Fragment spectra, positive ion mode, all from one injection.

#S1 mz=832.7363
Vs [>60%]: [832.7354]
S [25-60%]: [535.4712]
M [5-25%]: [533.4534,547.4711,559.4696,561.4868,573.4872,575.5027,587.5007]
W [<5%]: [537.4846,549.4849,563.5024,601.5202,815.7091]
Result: Lipid: TG 49:3 (C52H94O6, [M+NH4]+). Retention time: 10.1 min.

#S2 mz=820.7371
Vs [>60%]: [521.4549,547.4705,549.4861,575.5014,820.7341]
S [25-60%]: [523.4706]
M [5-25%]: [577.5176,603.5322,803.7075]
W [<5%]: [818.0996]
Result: triacylglycerol; TG 48:2; C51H94O6; [M+NH4]+. Retention time: 10.1 min.

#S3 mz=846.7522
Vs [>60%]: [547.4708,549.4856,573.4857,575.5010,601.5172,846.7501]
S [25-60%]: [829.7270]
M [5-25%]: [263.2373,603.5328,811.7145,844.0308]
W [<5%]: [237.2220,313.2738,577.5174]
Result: Level 3: TG 50:3 | C53H96O6 | [M+NH4]+. Retention time: 10.2 min.

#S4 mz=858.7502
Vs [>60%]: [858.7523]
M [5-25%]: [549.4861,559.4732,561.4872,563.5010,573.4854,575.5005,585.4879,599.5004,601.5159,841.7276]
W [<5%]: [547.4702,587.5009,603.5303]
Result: Peaks explained: 601.5159 C39H69O4+, 561.4872 C36H65O4+. [M+NH4]+ of TG 51:4, C54H96O6 (rule-based lipid annotation). Retention time: 10.2 min.

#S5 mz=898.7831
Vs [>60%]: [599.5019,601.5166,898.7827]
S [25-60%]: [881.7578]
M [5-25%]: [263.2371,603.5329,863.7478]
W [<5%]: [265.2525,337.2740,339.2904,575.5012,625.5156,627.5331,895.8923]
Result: Level 3: TG 54:5 | C57H100O6 | [M+NH4]+. Retention time: 10.3 min.

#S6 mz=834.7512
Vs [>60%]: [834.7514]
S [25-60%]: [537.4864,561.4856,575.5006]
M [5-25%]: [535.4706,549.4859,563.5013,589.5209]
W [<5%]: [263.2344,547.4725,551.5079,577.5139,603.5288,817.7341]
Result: Lipid: TG 49:2 (C52H96O6, [M+NH4]+). Retention time: 10.3 min.

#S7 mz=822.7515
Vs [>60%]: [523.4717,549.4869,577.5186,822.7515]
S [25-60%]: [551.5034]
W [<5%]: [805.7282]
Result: Main product ions: 577.5186 C37H69O4+, 549.4869 C35H65O4+, 523.4717 C33H63O4+. Lipid: TG 48:1 (C51H96O6, [M+NH4]+). Sum composition; the individual chains are not resolved. Retention time: 10.3 min.

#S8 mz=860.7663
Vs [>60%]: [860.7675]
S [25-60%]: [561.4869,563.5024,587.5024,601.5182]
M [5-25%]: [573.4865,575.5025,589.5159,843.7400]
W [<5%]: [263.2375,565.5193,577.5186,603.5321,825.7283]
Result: triacylglycerol; TG 51:3; C54H98O6; [M+NH4]+. Retention time: 10.3 min.

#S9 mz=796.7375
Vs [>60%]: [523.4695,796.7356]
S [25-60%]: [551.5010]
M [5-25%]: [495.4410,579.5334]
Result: Level 3: TG 46:0 | C49H94O6 | [M+NH4]+. Retention time: 10.4 min.

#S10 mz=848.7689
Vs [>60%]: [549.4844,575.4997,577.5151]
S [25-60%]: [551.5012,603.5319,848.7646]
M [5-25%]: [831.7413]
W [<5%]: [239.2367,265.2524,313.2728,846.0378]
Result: [M+NH4]+ of TG 50:2, C53H98O6 (rule-based lipid annotation). Retention time: 10.4 min.

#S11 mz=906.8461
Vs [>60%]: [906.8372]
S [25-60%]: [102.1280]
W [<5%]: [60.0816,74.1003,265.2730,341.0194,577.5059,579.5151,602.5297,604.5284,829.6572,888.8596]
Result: Unknown. Retention time: 10.4 min.

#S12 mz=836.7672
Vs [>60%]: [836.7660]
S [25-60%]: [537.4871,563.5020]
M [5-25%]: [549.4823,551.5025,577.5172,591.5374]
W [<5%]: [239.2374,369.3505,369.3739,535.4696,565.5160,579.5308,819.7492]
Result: Main product ions: 591.5374 C38H71O4+, 577.5172 C37H69O4+, 563.5020 C36H67O4+, 551.5025 C35H67O4+, 537.4871 C34H65O4+, 369.3505 C27H45+. triacylglycerol; TG 49:1; C52H98O6; [M+NH4]+. Retention time: 10.5 min.

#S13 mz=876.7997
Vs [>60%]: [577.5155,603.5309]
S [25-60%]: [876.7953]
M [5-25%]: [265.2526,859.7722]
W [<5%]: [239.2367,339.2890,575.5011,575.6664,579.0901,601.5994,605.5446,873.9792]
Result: Fragment formulas: 859.7722 C55H103O6+, 603.5309 C39H71O4+, 577.5155 C37H69O4+, 265.2526 C18H33O+. Level 3: TG 52:2 | C55H102O6 | [M+NH4]+. Retention time: 10.6 min.

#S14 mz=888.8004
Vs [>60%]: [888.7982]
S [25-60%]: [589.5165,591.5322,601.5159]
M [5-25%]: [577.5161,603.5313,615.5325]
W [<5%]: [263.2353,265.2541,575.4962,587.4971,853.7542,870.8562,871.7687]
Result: [M+NH4]+ of TG 53:3, C56H102O6 (rule-based lipid annotation). Retention time: 10.6 min.

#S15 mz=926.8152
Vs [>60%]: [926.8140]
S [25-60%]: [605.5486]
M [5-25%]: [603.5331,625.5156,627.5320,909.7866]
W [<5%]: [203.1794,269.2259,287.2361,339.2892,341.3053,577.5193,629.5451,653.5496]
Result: triacylglycerol; TG 56:5; C59H104O6; [M+NH4]+. Only the total of carbons and double bonds is known. Retention time: 10.6 min.

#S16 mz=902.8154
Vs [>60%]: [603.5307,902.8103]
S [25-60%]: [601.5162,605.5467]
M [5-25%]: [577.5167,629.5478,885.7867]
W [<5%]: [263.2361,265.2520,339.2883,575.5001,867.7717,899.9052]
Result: Main product ions: 603.5307 C39H71O4+, 601.5162 C39H69O4+. Level 3: TG 54:3 | C57H104O6 | [M+NH4]+. Sum composition; the individual chains are not resolved. Retention time: 10.7 min.

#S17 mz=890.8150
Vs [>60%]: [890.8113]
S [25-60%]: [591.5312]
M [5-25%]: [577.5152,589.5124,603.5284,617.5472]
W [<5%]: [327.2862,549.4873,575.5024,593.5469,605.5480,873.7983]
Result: Peaks explained: 617.5472 C40H73O4+, 591.5312 C38H71O4+, 577.5152 C37H69O4+. [M+NH4]+ of TG 53:2, C56H104O6 (rule-based lipid annotation). Retention time: 10.8 min.

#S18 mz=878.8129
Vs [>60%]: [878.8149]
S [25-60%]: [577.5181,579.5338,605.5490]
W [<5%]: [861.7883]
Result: Level 3: TG 52:1 | C55H104O6 | [M+NH4]+. Retention time: 10.9 min.

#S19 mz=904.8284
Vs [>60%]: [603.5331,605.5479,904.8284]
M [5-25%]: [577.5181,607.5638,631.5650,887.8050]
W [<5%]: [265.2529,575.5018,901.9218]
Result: Main product ions: 607.5638 C39H75O4+, 605.5479 C39H73O4+, 603.5331 C39H71O4+. Level 3: TG 54:2 | C57H106O6 | [M+NH4]+. Retention time: 10.9 min.

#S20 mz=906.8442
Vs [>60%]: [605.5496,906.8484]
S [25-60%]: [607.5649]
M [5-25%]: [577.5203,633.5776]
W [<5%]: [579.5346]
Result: triacylglycerol; TG 54:1; C57H108O6; [M+NH4]+. Retention time: 11.1 min.

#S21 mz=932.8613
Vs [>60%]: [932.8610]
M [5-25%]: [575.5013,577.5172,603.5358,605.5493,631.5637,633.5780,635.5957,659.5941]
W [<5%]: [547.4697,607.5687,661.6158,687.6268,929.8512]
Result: Fragments: 659.5941 C43H79O4+, 635.5957 C41H79O4+, 633.5780 C41H77O4+, 631.5637 C41H75O4+, 603.5358 C39H71O4+, 575.5013 C37H67O4+. triacylglycerol; TG 56:2; C59H110O6; [M+NH4]+. Retention time: 11.2 min.

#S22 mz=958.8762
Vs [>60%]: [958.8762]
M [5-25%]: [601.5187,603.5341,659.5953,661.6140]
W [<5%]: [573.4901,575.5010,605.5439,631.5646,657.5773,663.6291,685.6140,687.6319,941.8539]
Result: Fragments: 661.6140 C43H81O4+, 659.5953 C43H79O4+, 603.5341 C39H71O4+, 601.5187 C39H69O4+. Lipid: TG 58:3 (C61H112O6, [M+NH4]+). Retention time: 11.2 min.

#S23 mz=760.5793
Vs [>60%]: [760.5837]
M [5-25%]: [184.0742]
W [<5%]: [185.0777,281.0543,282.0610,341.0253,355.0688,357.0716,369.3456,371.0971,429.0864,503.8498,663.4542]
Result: Fragments are those of a phosphatidylcholine. Mass fits PC 34:1, C42H82NO8P, as [M+H]+. Retention time: 11.2 min.

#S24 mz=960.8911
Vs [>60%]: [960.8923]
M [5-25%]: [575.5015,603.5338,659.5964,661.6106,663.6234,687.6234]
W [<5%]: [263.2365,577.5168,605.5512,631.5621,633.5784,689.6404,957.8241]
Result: Level 3: TG 58:2 | C61H114O6 | [M+NH4]+. Retention time: 11.4 min.

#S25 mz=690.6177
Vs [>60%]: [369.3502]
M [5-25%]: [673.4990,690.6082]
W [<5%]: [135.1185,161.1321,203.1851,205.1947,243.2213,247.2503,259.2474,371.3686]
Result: Assigned ions: 369.3502 C27H45+, 205.1947 C15H25+. Level 3: CE 20:4 | C47H76O2 | [M+NH4]+. Double-bond position and branching are not determined. Retention time: 11.6 min.

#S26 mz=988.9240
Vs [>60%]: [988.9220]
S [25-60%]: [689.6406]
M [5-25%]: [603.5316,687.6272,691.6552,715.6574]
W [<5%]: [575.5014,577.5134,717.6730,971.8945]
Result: Level 3: TG 60:2 | C63H118O6 | [M+NH4]+. Only the total of carbons and double bonds is known. Retention time: 11.7 min.

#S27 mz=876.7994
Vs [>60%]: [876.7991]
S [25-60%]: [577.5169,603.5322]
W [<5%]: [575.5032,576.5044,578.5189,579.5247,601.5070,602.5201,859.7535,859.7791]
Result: Peaks explained: 603.5322 C39H71O4+, 577.5169 C37H69O4+, 575.5032 C37H67O4+. Level 3: TG 52:2 | C55H102O6 | [M+NH4]+. Retention time: 14.1 min.

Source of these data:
Sample: run type: pooled QC
Project: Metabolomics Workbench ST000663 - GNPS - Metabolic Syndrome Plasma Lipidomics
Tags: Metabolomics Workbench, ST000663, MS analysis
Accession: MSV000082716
